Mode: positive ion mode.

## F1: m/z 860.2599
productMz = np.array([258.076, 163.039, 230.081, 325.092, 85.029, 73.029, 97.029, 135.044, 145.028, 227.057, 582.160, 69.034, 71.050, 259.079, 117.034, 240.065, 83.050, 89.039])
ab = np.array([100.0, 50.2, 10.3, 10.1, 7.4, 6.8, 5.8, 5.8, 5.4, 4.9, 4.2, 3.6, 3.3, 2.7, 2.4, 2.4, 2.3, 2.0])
C40H46NO20+; most likely C40H45NO20 as [M+H]+. No structure assigned. Estimated probability 0.92. Energy setting: 27.5.
Annotated peaks: m/z 73.029 C3H5O2+; m/z 85.029 C4H5O2+; m/z 97.029 C5H5O2+; m/z 135.044 C8H7O2+; m/z 145.028 C9H5O2+; m/z 163.039 C9H7O3+; m/z 230.081 C13H12NO3+; m/z 258.076 C14H12NO4+; m/z 325.092 C15H17O8+; m/z 582.160 C29H28NO12+

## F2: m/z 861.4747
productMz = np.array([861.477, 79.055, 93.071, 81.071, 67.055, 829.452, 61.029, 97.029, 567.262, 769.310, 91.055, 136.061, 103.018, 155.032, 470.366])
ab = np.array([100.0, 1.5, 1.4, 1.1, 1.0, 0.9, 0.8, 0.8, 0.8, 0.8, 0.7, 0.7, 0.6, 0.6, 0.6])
Not annotated. Energy setting: 27.5.

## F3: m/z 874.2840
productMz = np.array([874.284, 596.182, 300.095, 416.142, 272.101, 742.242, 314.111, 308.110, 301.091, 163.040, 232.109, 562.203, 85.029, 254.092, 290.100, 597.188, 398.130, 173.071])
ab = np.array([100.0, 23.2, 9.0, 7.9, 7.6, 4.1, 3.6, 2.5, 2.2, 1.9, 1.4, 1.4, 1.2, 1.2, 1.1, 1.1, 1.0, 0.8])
Unknown. Energy setting: 27.5.

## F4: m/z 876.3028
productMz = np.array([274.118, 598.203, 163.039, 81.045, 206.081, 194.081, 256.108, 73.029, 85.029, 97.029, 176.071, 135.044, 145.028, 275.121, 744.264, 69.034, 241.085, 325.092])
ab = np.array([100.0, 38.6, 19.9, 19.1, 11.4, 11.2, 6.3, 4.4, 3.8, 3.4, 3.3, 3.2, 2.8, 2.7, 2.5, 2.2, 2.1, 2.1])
No annotation. Energy setting: 27.5.

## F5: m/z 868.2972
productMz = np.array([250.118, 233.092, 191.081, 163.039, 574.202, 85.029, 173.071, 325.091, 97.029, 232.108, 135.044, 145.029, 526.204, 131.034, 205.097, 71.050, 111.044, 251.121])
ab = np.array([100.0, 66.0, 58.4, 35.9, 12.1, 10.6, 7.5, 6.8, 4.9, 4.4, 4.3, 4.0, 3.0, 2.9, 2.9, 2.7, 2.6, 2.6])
Unassigned. Energy setting: 27.5.

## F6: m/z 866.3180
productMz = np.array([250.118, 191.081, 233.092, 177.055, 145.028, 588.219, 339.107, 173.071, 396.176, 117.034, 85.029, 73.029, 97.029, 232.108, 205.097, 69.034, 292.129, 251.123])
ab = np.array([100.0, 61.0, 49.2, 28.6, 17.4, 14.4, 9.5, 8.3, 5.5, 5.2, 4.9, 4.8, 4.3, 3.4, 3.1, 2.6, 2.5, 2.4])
Unassigned. Energy setting: 27.5.

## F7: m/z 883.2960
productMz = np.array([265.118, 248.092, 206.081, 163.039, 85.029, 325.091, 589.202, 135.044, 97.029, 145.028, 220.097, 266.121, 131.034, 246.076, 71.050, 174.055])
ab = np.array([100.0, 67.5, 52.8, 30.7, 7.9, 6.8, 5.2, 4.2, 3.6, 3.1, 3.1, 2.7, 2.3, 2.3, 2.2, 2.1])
Unassigned. Energy setting: 27.5.

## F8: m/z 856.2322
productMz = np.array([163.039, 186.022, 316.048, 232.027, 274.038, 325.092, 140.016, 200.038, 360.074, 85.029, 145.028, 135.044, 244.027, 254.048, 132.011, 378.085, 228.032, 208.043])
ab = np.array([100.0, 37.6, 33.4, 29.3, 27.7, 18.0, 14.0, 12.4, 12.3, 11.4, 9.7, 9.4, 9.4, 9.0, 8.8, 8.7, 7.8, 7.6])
Unassigned. Energy setting: 27.5.

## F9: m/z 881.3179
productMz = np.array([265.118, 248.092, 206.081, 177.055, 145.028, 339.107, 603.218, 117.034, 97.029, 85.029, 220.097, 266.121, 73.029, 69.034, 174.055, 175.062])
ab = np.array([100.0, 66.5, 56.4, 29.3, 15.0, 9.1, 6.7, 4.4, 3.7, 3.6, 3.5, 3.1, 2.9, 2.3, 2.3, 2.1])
Not annotated. Energy setting: 27.5.

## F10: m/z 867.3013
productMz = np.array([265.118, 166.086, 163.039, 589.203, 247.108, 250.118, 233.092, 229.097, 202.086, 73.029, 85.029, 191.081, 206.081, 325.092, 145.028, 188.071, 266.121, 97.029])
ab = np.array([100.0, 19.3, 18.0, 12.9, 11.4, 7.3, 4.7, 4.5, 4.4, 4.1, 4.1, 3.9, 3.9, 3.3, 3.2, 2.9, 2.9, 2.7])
No confident match or formula. Energy setting: 27.5.

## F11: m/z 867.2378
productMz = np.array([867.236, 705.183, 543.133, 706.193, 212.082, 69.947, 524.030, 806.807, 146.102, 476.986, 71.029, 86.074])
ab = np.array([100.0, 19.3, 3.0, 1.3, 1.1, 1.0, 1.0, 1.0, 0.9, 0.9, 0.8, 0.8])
Unassigned. Energy setting: 27.5.

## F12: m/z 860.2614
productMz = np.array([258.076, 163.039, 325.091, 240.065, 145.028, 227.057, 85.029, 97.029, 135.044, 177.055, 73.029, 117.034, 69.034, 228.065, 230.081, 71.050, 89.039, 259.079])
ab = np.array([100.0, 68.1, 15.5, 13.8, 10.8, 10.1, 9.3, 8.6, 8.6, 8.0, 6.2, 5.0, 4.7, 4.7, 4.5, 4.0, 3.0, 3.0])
Ion formula C40H46NO20+; adduct and structure open. Estimated probability 0.97. Energy setting: 27.5.
Annotated peaks: m/z 69.034 C4H5O+; m/z 71.050 C4H7O+; m/z 73.029 C3H5O2+; m/z 85.029 C4H5O2+; m/z 97.029 C5H5O2+; m/z 117.034 C8H5O+; m/z 135.044 C8H7O2+; m/z 145.028 C9H5O2+; m/z 163.039 C9H7O3+; m/z 177.055 C10H9O3+; m/z 227.057 C13H9NO3+•; m/z 228.065 C13H10NO3+; m/z 230.081 C13H12NO3+; m/z 240.065 C14H10NO3+; m/z 258.076 C14H12NO4+; m/z 325.091 C15H17O8+

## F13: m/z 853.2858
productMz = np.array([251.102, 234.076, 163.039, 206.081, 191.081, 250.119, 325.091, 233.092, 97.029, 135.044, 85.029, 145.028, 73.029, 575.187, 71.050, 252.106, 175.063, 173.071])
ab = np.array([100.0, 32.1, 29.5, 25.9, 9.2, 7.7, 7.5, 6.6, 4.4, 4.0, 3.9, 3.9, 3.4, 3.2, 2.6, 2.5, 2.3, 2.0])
Not annotated. Energy setting: 27.5.

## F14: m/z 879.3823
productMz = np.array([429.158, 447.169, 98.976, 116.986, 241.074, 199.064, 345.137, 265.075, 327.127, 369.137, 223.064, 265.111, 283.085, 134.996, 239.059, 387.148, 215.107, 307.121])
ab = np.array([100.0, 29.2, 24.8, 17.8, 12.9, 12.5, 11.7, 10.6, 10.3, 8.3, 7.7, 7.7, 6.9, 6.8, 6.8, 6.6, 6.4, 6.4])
Not annotated. Energy setting: 27.5.

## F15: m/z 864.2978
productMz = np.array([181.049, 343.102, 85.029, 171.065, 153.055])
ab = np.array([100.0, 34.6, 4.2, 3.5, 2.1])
Not annotated. Energy setting: 27.5.

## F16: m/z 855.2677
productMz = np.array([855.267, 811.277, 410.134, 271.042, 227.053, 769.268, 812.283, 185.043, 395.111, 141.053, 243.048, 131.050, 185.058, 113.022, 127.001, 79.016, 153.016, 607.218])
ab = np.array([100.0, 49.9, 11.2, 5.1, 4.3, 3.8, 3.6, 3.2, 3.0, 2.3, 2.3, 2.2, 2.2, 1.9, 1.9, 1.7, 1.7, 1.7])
C40H48NaO19+; most likely C40H48O19 as [M+Na]+. No structure assigned. Estimated probability 0.94. Energy setting: 27.5.
Chance of each structure for C40H48O19 [M+Na]+: 0.12 COc1cc(C(O)C(COC2OC(COC(=O)CC(=O)O)C(O)C(O)C2O)Oc2c(OC)cc(C3OCC4C(c5ccc(O)c(OC)c5)OCC34)cc2OC)ccc1O (in silico); 0.88 none of these
Annotated peaks: m/z 131.050 C9H7O+; m/z 141.053 C5H10NaO3+; m/z 185.043 C6H10NaO5+; m/z 185.058 C10H10NaO2+; m/z 227.053 C8H12NaO6+; m/z 243.048 C8H12NaO7+; m/z 395.111 C20H20NaO7+; m/z 410.134 C21H23NaO7+•; m/z 769.268 C37H46NaO16+ (loss of C3H2O3); m/z 811.277 C39H48NaO17+ (loss of CO2); m/z 855.267 precursor

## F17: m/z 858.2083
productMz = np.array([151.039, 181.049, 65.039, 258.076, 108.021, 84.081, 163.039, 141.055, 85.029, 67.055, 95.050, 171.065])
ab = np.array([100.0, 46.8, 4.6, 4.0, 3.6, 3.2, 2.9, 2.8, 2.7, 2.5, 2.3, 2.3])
Unknown. Energy setting: 27.5.

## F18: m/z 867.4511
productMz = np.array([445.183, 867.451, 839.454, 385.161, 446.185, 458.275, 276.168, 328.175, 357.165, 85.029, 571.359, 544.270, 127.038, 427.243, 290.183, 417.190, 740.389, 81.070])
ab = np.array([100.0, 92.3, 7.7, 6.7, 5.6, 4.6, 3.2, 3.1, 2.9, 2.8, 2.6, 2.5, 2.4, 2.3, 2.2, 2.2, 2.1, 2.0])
No confident match or formula. Energy setting: 27.5.

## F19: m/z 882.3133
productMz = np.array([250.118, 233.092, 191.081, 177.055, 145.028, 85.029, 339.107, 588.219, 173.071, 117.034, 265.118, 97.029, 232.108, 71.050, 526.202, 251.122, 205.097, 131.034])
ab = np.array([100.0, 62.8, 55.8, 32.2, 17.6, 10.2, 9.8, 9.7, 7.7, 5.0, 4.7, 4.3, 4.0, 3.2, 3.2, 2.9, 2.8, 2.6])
Not annotated. Energy setting: 27.5.

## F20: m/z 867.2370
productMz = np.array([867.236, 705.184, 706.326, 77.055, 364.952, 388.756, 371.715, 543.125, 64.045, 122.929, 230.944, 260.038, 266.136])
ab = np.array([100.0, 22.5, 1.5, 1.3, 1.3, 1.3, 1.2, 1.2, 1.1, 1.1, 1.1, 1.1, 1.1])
Not annotated. Energy setting: 27.5.

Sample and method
Source given for the study: Leonurus japonicus
Mass spectrometer: Q Exactive
Study: Reference metabolome of Leonurus japonicus, several tissues, redundant spectra removed
